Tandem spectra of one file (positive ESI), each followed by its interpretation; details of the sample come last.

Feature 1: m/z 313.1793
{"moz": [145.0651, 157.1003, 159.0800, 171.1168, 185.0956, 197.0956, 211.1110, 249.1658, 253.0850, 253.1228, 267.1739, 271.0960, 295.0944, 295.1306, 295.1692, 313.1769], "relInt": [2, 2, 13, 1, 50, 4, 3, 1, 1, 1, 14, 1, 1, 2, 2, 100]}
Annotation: No confident match or formula. Retention time: 423 s.

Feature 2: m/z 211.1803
{"moz": [71.0853, 96.0805, 99.0801, 113.1070, 151.1115, 179.1066, 193.1221, 211.1802], "relInt": [6, 5, 10, 100, 3, 3, 3, 97], "annotation": ["C5H11+ (loss of C7H12N2O)", "C6H10N+ (loss of C6H13NO)", "C6H11O+ (loss of C6H12N2)", "C6H13N2+ (loss of C6H10O)", "", "", "", "precursor"]}
Annotation: The ion is C12H23N2O+. Estimated probability 1.00. Retention time: 364 s.

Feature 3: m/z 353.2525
{"moz": [57.0339, 59.0494, 99.0797, 101.0593, 101.0952, 103.0750, 115.0751, 117.0906, 121.0847, 161.1169, 175.1322, 176.0327, 195.0616, 207.0994, 211.1445, 219.1585, 225.1093, 237.1089, 249.1083, 293.1355, 307.1505, 309.1281, 321.1280, 335.1434], "relInt": [3, 85, 2, 10, 3, 100, 8, 31, 2, 22, 4, 3, 2, 3, 5, 4, 6, 2, 3, 2, 3, 2, 2, 4], "annotation": ["", "C3H7O+", "", "C5H9O2+", "", "C5H11O2+", "C6H11O2+", "C6H13O2+", "", "C8H17O3+ (loss of C9H20O4)", "C9H19O3+ (loss of C8H18O4)", "", "", "", "", "C11H23O4+ (loss of C6H14O3)", "", "", "", "", "", "", "", ""]}
Annotation: Likely formula C17H36O7 ([M+H]+, ion C17H37O7+). Estimated probability 0.93. Retention time: 309 s.
Possible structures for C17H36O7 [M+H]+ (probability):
  CC(O)COC(C)COC(C)COC(C)COC(C)COC(C)O 9%
  CC(O)COC(C)COC(C)COC(C)COC(C)COCCO (in silico) 3%
  other 88%

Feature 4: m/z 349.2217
{"moz": [95.0858, 99.0807, 105.0699, 115.0750, 123.0809, 129.0543, 133.1015, 135.0807, 137.0964, 143.0700, 145.1013, 149.0960, 153.0906, 155.0700, 157.0857, 161.0813, 173.1331, 187.0961, 191.1076, 207.1005, 215.1424, 219.1378, 229.1226, 243.1363, 257.1906, 261.1315, 285.1851, 289.1815, 303.1949, 313.1803, 313.2161, 317.1759, 321.1470, 331.1335, 331.1901, 331.2269], "relInt": [6, 6, 7, 9, 5, 16, 6, 6, 5, 12, 5, 5, 6, 22, 5, 7, 5, 100, 5, 5, 12, 5, 5, 9, 6, 5, 7, 10, 12, 8, 5, 5, 5, 6, 26, 13], "annotation": ["C7H11+", "C6H11O+", "C8H9+", "C6H11O2+", "C8H11O+", "C6H9O3+", "C10H13+", "C9H11O+", "C9H13O+", "C7H11O3+", "C11H13+", "C10H13O+", "C9H13O2+ (loss of C8H20O5)", "C8H11O3+ (loss of C9H22O4)", "C8H13O3+ (loss of C9H20O4)", "C7H13O4+ (loss of C10H20O3)", "", "C9H15O4+ (loss of C8H18O3)", "", "", "C15H19O+ (loss of C2H14O6)", "C14H19O2+ (loss of C3H14O5)", "", "", "", "", "", "", "", "", "", "", "", "", "", ""]}
Annotation: The ion is C17H33O7+. This ion alone may not settle the call. Estimated probability 0.93. Retention time: 491 s.

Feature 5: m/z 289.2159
{"moz": [95.0852, 107.0853, 109.1007, 121.1009, 123.1168, 125.0958, 133.1011, 135.1166, 137.1325, 145.1012, 147.1167, 153.0907, 159.1166, 161.1326, 173.1327, 187.1477, 193.1220, 201.1638, 205.1221, 207.1385, 219.1367, 229.0854, 229.1211, 229.1577, 233.1528, 243.1784, 243.2105, 247.1666, 253.1590, 261.1833, 266.0145, 271.1333, 271.1695, 271.2052, 279.0222, 289.2156], "relInt": [4, 6, 5, 4, 4, 5, 5, 13, 3, 4, 6, 5, 11, 4, 5, 8, 6, 4, 9, 3, 4, 3, 4, 3, 7, 6, 100, 3, 3, 3, 3, 6, 12, 14, 4, 100], "annotation": ["", "C8H11+ (loss of C11H18O2)", "C8H13+ (loss of C11H16O2)", "C9H13+ (loss of C10H16O2)", "C9H15+ (loss of C10H14O2)", "C8H13O+ (loss of C11H16O)", "C10H13+ (loss of C9H16O2)", "C10H15+ (loss of C9H14O2)", "", "C11H13+ (loss of C8H16O2)", "C11H15+ (loss of C8H14O2)", "C9H13O2+ (loss of C10H16)", "C12H15+ (loss of C7H14O2)", "", "C13H17+ (loss of C6H12O2)", "C14H19+ (loss of C5H10O2)", "C12H17O2+ (loss of C7H12)", "", "C13H17O2+ (loss of C6H12)", "", "", "", "", "", "C15H21O2+ (loss of C4H8)", "", "C18H27+ (loss of CH2O2)", "", "", "", "", "", "", "C19H27O+ (loss of H2O)", "", "precursor"]}
Annotation: The ion is C19H29O2+. Estimated probability 1.00. Retention time: 493 s.

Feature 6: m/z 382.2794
{"moz": [57.0339, 59.0467, 59.0496, 67.0037, 69.0704, 87.0433, 97.0645, 99.0797, 105.0693, 115.0749, 117.0905, 127.1240, 135.0795, 173.1172, 175.1322, 177.0898, 182.1174, 182.1531, 184.1326, 198.1840, 206.1140, 210.1492, 212.1174, 279.1205, 318.2052, 364.1161], "relInt": [2, 8, 36, 2, 2, 3, 11, 4, 2, 100, 50, 2, 3, 5, 13, 2, 4, 3, 4, 3, 2, 3, 8, 2, 2, 4], "annotation": ["", "", "C3H7O+", "", "", "", "C6H9O+", "", "", "C6H11O2+", "C6H13O2+", "", "", "C9H17O3+", "C9H19O3+", "", "C10H16NO2+", "", "C10H18NO2+ (loss of C8H22O5)", "", "", "", "", "", "", ""]}
Annotation: Likely formula C18H36O7 ([M+NH4]+, ion C18H40NO7+). Class: Organooxygen compounds. Estimated probability 0.94. Retention time: 355 s.
Possible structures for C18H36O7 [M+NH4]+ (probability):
  CC(O)COC(C)COC(C)COC(C)COC(C)COCC1CO1 (in silico) 7%
  CC(O)COC(C)COCC(C)OCC(C)OCC1COC(C)(C)O1 4%
  CC(=O)COCC(C)OCC(C)OCC(C)OCC(C)OCC(C)O (in silico) 3%
  other 86%

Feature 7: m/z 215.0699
{"moz": [121.0281, 187.0748, 187.1108, 215.0702], "relInt": [41, 2, 1, 100], "annotation": ["C7H5O2+ (loss of C6H6O)", "C12H11O2+ (loss of CO)", "", "precursor"]}
Annotation: The ion is C13H11O3+. Estimated probability 1.00. Retention time: 290 s.

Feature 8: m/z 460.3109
{"moz": [59.0497, 87.0437, 89.0594, 101.0595, 103.0751, 107.0699, 129.0910, 130.0864, 131.0703, 133.0857, 147.1013, 151.0964, 177.1119, 191.1277, 195.1226, 235.1529, 239.1486, 283.1752, 327.2011], "relInt": [4, 9, 89, 4, 14, 7, 2, 3, 5, 100, 18, 2, 20, 6, 2, 4, 3, 2, 2], "annotation": ["", "C4H7O2+", "C4H9O2+", "C5H9O2+", "C5H11O2+", "C4H11O3+", "", "", "C6H11O3+", "C6H13O3+", "C7H15O3+", "", "C8H17O4+", "C9H19O4+", "", "", "", "", ""]}
Annotation: Likely formula C20H42O10 ([M+NH4]+, ion C20H46NO10+). Class: Organooxygen compounds. Estimated probability 0.99. Retention time: 254 s.
Possible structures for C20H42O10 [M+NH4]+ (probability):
  CC(O)COC(C)COCCOCCOCCOCCOCCOCCOCCO (in silico) 9%
  CC(CO)OCC(C)OCCOCCOCCOCCOCCOCCOCCO (in silico) 6%
  other 85%

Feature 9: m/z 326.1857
{"moz": [120.0805, 133.0758, 194.1172, 195.1206, 240.1492, 294.1602, 326.1855], "relInt": [6, 2, 20, 2, 3, 1, 100], "annotation": ["C8H10N+", "C8H9N2+ (loss of C11H15NO2)", "C11H16NO2+ (loss of C8H8N2)", "", "C15H18N3+ (loss of C4H6O2)", "C18H20N3O+ (loss of CH4O)", "precursor"]}
Annotation: Likely formula C19H23N3O2 ([M+H]+, ion C19H24N3O2+). Estimated probability 0.89. Retention time: 310 s.

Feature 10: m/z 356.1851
{"moz": [294.1247, 310.1195, 325.1429, 356.1836], "relInt": [100, 54, 63, 9], "annotation": ["C19H18O3+•", "C19H18O4+•", "C20H21O4+ (loss of CH5N)", "precursor"]}
Annotation: Putatively Glaucine (C21H25NO4, [M+H]+): COc1cc2c(cc1OC)-c1c(OC)c(OC)cc3c1C(C2)N(C)CC3. Retention time: 279 s.

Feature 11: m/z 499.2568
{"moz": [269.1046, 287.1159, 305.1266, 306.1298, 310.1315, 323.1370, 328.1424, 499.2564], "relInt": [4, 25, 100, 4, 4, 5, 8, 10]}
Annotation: Unknown. Retention time: 407 s.

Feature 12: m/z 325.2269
{"moz": [84.0804, 86.0960, 91.0538, 233.1643, 325.2265], "relInt": [3, 94, 48, 100, 77], "annotation": ["", "C5H12N+", "C7H7+", "C14H21N2O+ (loss of C7H8)", "precursor"]}
Annotation: The ion is C21H29N2O+. Class: Carboxylic acids and derivatives. Estimated probability 1.00. Retention time: 341 s.

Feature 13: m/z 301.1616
{"moz": [114.0910, 163.0724, 165.0880, 177.0880, 195.0986, 207.0986, 209.1142, 225.1090, 239.1247, 301.1599], "relInt": [4, 100, 4, 12, 9, 6, 2, 11, 14, 13], "annotation": ["", "C6H7N6+ (loss of C5H14O4)", "", "", "C7H11N6O+ (loss of C4H10O3)", "C8H11N6O+ (loss of C3H10O3)", "", "C8H13N6O2+ (loss of C3H8O2)", "C9H15N6O2+ (loss of C2H6O2)", "precursor"]}
Annotation: Likely formula C11H20N6O4 ([M+H]+, ion C11H21N6O4+). Estimated probability 0.94. Retention time: 260 s.
Possible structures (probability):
  COCNc1nc(N(CO)COC)nc(N(CO)COC)n1 as [M+H-H2O]+ 18%
  COCNc1nc(NC(C)=O)nc(N(COC)COC)n1 as [M+H]+ 7%
  COCN(CO)c1nc(NCO)nc(N(COC)COC)n1 as [M+H-H2O]+ 6%
  COCNc1nc(N(C)COC)nc(N(C=O)COC)n1 as [M+H]+ 4%
  other 65%

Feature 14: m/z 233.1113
{"moz": [151.0322, 173.0955, 173.1323, 175.1114, 215.1064, 215.1427, 233.1106], "relInt": [15, 1, 1, 1, 1, 1, 100], "annotation": ["C7H7N2S+ (loss of C6H10)", "", "C13H17+ (loss of N2S)", "", "", "", "precursor"]}
Annotation: Likely formula C13H16N2S ([M+H]+, ion C13H17N2S+). Estimated probability 0.95. Retention time: 383 s.
Possible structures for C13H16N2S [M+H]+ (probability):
  N-Cyclohexyl-1,3-benzothiazol-2-amine, c1ccc2sc(NC3CCCCC3)nc2c1 32%
  other 68%

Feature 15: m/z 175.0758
{"moz": [91.0536, 105.0692, 119.0488, 119.0852, 129.0695, 131.0852, 133.0645, 133.1008, 145.0645, 147.0447, 147.0801, 147.1163, 155.0484, 157.0647, 157.1010, 165.0696, 169.0643, 175.0749], "relInt": [1, 1, 10, 3, 4, 3, 1, 2, 1, 1, 26, 2, 1, 1, 1, 1, 5, 100], "annotation": ["", "C8H9+ (loss of C3H2O2)", "C8H7O+ (loss of C3H4O)", "C9H11+ (loss of C2O2)", "C10H9+ (loss of CH2O2)", "C10H11+ (loss of CO2)", "", "", "", "C9H7O2+ (loss of C2H4)", "C10H11O+ (loss of CO)", "", "", "C11H9O+ (loss of H2O)", "", "", "", "precursor"]}
Annotation: The ion is C11H11O2+. Estimated probability 1.00. Retention time: 340 s.

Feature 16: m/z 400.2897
{"moz": [74.0014, 89.0589, 90.9869, 103.0749, 103.1425, 133.0852, 151.0741, 165.0904, 219.8325, 237.0690, 271.1262, 295.1405, 368.1078], "relInt": [41, 80, 36, 100, 36, 68, 71, 39, 44, 43, 44, 48, 47], "annotation": ["", "C4H9O2+", "", "C5H11O2+", "", "C6H13O3+", "C9H11O2+", "C10H13O2+", "", "", "", "", ""]}
Annotation: The ion is C18H42NO8+. This ion alone may not settle the call. Estimated probability 0.91. Retention time: 283 s.

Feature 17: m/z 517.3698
{"moz": [117.1382, 143.1176, 175.1437, 201.1231, 285.2276, 311.2070, 317.2539, 343.2331, 375.2591], "relInt": [6, 37, 100, 6, 5, 48, 40, 55, 20], "annotation": ["C6H17N2+", "C7H15N2O+", "C8H19N2O2+", "C9H17N2O3+", "C14H29N4O2+", "C15H27N4O3+", "C15H33N4O3+", "C16H31N4O4+ (loss of C8H18N2O2)", "C17H35N4O5+ (loss of C7H14N2O)"]}
Annotation: Likely formula C24H48N6O6 ([M+H]+, ion C24H49N6O6+). Estimated probability 0.95. Retention time: 324 s.
Possible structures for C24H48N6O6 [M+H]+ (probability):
  COC(=O)NCCCCCCNC(=O)NCCCCCCNC(=O)NCCCCCCNC(=O)OC (in silico) 21%
  other 79%

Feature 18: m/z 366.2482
{"moz": [89.0593, 101.0955, 115.0750, 117.0903, 129.0543, 143.0698, 145.1217, 155.0699, 161.0806, 187.0960, 189.1484, 207.1584, 261.1325], "relInt": [2, 3, 7, 2, 7, 7, 2, 8, 9, 100, 2, 8, 7], "annotation": ["", "", "C6H11O2+", "", "C6H9O3+", "C7H11O3+", "", "C8H11O3+", "C7H13O4+", "C9H15O4+ (loss of C8H21NO3)", "", "C10H23O4+ (loss of C7H13NO3)", ""]}
Annotation: Likely formula C17H32O7 ([M+NH4]+, ion C17H36NO7+). Estimated probability 0.99. Retention time: 492 s.
Possible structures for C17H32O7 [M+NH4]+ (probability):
  CCCCOCCOCCOCCOC(=O)CCCCC(=O)OC (in silico) 15%
  other 85%

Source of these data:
Source given for the study: environmental samples
Acquired on: LTQ Orbitrap Elite
Preparation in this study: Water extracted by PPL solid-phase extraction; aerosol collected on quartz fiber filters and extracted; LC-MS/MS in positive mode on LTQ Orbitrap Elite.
Run details: latitude and longitude as deposited: 32.63 N, 117.14 W; material: aerosol; setting: coastal air; method: LC-MS/MS positive mode, LTQ Orbitrap Elite
Data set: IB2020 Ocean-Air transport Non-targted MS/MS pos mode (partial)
